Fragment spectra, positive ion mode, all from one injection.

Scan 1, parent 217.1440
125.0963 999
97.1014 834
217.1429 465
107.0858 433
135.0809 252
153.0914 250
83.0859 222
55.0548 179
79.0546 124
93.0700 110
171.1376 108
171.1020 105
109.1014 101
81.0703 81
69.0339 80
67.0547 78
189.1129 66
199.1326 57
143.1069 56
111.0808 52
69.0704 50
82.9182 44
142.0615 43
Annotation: Main product ions: 125.0963 C8H13O+, 107.0858 C8H11+, 97.1014 C7H13+. The ion is C11H21O4+. Estimated probability 1.00. RT 5.1 min.

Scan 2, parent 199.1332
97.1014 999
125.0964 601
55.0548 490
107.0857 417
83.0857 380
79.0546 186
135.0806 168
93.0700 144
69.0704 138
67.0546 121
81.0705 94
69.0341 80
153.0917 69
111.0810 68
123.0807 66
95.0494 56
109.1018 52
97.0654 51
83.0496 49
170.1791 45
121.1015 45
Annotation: Assigned ions: 125.0964 C8H13O+, 107.0857 C8H11+, 97.1014 C7H13+, 83.0857 C6H11+, 79.0546 C6H7+, 55.0548 C4H7+. The ion is C11H19O3+. Estimated probability 1.00. RT 5.1 min.
Ranked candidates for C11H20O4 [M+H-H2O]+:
  azelaic acid monoethyl ester, CCOC(=O)CCCCCCCC(=O)O 28%
  something else 72%

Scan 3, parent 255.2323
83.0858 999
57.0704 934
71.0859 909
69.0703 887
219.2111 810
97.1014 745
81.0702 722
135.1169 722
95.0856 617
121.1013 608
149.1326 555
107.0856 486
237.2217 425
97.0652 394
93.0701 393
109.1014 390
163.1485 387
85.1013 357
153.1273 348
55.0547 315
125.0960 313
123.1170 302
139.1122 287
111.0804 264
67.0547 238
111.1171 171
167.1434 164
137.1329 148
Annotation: The ion is C16H31O2+. Class: Fatty Acyls. Estimated probability 1.00. RT 5.1 min.

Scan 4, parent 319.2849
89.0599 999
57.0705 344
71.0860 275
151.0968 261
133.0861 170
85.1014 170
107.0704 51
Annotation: Main product ions: 151.0968 C6H15O4+, 107.0704 C4H11O3+, 85.1014 C6H13+, 71.0860 C5H11+, 57.0705 C4H9+. Neutral formula C18H38O4 ([M+H]+); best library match Triethylene Glycol Monododecyl Ether, SMILES C(CCCCCCC)CCCCOCCOCCOCCO. The spectrum does not place double bonds or branches. RT 5.2 min.

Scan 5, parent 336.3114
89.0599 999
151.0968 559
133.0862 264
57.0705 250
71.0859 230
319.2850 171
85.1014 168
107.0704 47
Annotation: Main product ions: 151.0968 C6H15O4+, 71.0859 C5H11+, 57.0705 C4H9+. Triethylene Glycol Monododecyl Ether, CCCCCCCCCCCCOCCOCCOCCO or a close isomer (C18H38O4, [M+NH4]+). Class: Organooxygen compounds. Estimated probability 0.93. RT 5.2 min.
Ranked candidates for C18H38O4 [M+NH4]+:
  Triethylene Glycol Monododecyl Ether, CCCCCCCCCCCCOCCOCCOCCO 35%
  2-[2-[2-(10-methylundecoxy)ethoxy]ethoxy]ethanol, CC(C)CCCCCCCCCOCCOCCOCCO 6%
  2-[2-[2-(3-methylundecoxy)ethoxy]ethoxy]ethanol, CCCCCCCCC(C)CCOCCOCCOCCO 5%
  2-[2-[2-(9-methylundecoxy)ethoxy]ethoxy]ethanol, CCC(C)CCCCCCCCOCCOCCOCCO 4%
  2-[2-[2-(5-methylundecoxy)ethoxy]ethoxy]ethanol, CCCCCCC(C)CCCCOCCOCCOCCO 3%
  something else 47%

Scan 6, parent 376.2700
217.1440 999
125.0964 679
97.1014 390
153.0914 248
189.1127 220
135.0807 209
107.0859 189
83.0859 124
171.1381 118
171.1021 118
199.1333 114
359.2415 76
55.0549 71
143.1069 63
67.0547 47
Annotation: Likely formula C19H34O6 ([M+NH4]+, ion C19H38NO6+). Estimated probability 0.97. RT 5.2 min.
Ranked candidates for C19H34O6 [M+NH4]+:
  CCOC(=O)CCCCCCCC(=O)OCCCCCCCC(=O)O (in silico) 17%
  CCOC(=O)CCCCCCCOC(=O)CCCCCCCC(=O)O (in silico) 3%
  something else 80%

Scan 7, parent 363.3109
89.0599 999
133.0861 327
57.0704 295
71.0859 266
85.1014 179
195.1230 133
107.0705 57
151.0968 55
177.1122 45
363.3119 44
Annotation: Level 2: 3,6,9,12-Tetraoxatetracosan-1-ol | C20H42O5 | [M+H]+ | CCCCCCCCCCCCOCCOCCOCCOCCO Branching and double-bond position are not determined by this spectrum. RT 5.2 min.

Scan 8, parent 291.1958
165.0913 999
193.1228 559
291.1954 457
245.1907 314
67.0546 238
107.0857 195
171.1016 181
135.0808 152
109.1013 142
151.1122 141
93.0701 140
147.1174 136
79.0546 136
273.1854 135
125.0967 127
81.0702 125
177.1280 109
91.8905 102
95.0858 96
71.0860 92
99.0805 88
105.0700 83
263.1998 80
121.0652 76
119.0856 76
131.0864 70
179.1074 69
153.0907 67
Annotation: Fragment formulas: 245.1907 C17H25O+, 193.1228 C12H17O2+, 165.0913 C10H13O2+, 67.0546 C5H7+. The ion is C18H27O3+. Estimated probability 0.98. RT 5.2 min.

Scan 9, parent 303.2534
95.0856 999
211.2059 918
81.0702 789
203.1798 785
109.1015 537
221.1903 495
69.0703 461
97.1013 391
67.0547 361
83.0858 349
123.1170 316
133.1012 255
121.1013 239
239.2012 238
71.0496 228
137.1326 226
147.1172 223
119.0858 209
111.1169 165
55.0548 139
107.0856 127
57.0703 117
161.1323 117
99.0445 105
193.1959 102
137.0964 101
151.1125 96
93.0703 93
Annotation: Likely formula C17H34O4 ([M+H]+, ion C17H35O4+). Class: Fatty Acyls. Estimated probability 0.98. RT 5.3 min.

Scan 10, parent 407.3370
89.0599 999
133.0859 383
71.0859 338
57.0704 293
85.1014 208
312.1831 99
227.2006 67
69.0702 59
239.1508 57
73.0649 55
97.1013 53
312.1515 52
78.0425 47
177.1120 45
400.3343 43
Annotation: Level 3: C22H46O6 | [M+H]+ | Laureth-5 or isomer | CCCCCCCCCCCCOCCOCCOCCOCCOCCO Chain, branch and double-bond positions are not determined. Belongs to Organic oxygen compounds > Organooxygen compounds. RT 5.3 min.

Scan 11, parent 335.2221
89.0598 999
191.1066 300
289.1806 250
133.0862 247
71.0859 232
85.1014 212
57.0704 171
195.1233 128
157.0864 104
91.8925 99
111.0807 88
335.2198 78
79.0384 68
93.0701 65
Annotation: Likely formula C20H30O4 ([M+H]+, ion C20H31O4+). Estimated probability 0.72. RT 5.3 min.

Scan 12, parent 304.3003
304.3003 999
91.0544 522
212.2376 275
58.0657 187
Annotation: Benzododecinium, CCCCCCCCCCCC[N+](C)(C)Cc1ccccc1 or a close isomer (C21H38N, [M]+). Class: Benzene and substituted derivatives. Estimated probability 0.97. RT 5.3 min.
Ranked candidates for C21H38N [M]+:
  Benzododecinium, CCCCCCCCCCCC[N+](C)(C)Cc1ccccc1 97%
  something else 3%

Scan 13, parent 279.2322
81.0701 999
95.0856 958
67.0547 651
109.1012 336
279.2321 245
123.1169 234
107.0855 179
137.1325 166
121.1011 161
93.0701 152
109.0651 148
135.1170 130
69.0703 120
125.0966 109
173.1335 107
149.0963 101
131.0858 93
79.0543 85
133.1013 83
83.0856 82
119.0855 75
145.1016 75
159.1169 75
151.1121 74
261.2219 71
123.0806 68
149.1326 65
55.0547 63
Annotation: The ion is C18H31O2+. Class: Fatty Acyls. Estimated probability 1.00. RT 5.3 min.

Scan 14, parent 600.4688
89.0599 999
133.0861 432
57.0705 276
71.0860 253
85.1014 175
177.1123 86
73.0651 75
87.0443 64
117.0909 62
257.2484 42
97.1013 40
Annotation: Neutral formula C30H62O10 ([M+NH4]+); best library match Polidocanol, SMILES CCCCCCCCCCCCOCCOCCOCCOCCOCCOCCOCCOCCOCCO. Chain isomers are possible. (Organooxygen compounds). RT 5.4 min.

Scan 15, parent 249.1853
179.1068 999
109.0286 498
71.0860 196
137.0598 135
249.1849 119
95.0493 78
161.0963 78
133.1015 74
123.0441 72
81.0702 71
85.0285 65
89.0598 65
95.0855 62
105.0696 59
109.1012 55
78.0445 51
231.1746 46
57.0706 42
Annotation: Fragments: 179.1068 C11H15O2+, 161.0963 C11H13O+, 137.0598 C8H9O2+, 109.0286 C6H5O2+, 95.0493 C6H7O+, 71.0860 C5H11+. The ion is C16H25O2+. Estimated probability 0.99. RT 5.4 min.

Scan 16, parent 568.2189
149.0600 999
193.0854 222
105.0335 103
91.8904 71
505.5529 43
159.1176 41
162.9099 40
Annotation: Fragment formulas: 193.0854 C11H13O3+, 159.1176 C12H15+, 149.0600 C9H9O2+, 105.0335 C7H5O+. Likely formula C30H30O10 ([M+NH4]+, ion C30H34NO10+). Estimated probability 0.98. RT 5.4 min.
Ranked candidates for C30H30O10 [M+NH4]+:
  O=C(OCCOCCOC(=O)c1ccccc1C(=O)OCCOCCOC(=O)c1ccccc1)c1ccccc1 (in silico) 19%
  something else 81%

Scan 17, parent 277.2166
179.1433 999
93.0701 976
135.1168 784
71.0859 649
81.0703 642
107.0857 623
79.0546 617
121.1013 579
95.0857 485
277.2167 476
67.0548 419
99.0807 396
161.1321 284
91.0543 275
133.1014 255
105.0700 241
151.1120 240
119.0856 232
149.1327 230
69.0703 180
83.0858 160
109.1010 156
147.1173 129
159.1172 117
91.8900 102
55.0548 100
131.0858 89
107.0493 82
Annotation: The ion is C18H29O2+. Estimated probability 1.00. RT 5.4 min.

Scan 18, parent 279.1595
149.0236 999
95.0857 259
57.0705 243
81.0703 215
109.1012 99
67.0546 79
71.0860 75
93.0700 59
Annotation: Level 3: C16H22O4 | [M+H]+ | Dibutyl phthalate or isomer | CCCCOC(=O)c1ccccc1C(=O)OCCCC. Belongs to Benzene and substituted derivatives. RT 5.6 min.

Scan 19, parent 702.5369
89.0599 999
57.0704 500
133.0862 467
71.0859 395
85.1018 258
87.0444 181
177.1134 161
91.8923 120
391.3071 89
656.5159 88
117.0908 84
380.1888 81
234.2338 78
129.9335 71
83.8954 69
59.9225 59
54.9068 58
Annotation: Fragment formulas: 133.0862 C6H13O3+, 89.0599 C4H9O2+, 57.0704 C4H9+. Likely formula C35H72O12 ([M+NH4]+, ion C35H76NO12+). Class: Organooxygen compounds. Estimated probability 0.92. RT 5.7 min.
Ranked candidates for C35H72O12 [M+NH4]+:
  CCCCCCCCCCCCCOCCOCCOCCOCCOCCOCCOCCOCCOCCOCCOCCO 30%
  CC(C)CCCCCCCCCCOCCOCCOCCOCCOCCOCCOCCOCCOCCOCCOCCO 8%
  something else 62%

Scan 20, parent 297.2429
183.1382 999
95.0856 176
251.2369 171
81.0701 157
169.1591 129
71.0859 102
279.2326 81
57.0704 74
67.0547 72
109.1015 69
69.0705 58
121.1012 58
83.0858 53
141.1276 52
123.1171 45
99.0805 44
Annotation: Main product ions: 251.2369 C17H31O+, 183.1382 C11H19O2+, 95.0856 C7H11+. The ion is C18H33O3+. Estimated probability 1.00. RT 5.7 min.

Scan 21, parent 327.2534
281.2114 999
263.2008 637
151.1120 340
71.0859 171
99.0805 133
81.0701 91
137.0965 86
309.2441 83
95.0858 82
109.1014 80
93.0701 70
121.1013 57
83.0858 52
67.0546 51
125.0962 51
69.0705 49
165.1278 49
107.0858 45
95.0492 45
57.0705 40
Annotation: Likely formula C19H34O4 ([M+H]+, ion C19H35O4+). Class: Fatty Acyls. Estimated probability 0.97. RT 5.7 min.

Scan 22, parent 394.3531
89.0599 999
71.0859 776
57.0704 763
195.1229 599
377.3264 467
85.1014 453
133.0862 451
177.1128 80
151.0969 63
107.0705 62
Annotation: Fragment formulas: 71.0859 C5H11+, 57.0704 C4H9+. Likely formula C21H44O5 ([M+NH4]+, ion C21H48NO5+). Class: Organooxygen compounds. Estimated probability 0.99. RT 5.9 min.
Ranked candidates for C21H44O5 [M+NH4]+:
  2-[2-[2-(2-tridecoxyethoxy)ethoxy]ethoxy]ethanol, CCCCCCCCCCCCCOCCOCCOCCOCCO 30%
  2-[2-[2-[2-(11-methyldodecoxy)ethoxy]ethoxy]ethoxy]ethanol, CC(C)CCCCCCCCCCOCCOCCOCCOCCO 5%
  something else 65%

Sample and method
Sample origin: Homo sapiens
Acquired on: Q Exactive
Material: skin swab
Data set: Pharm vs Control Skin study
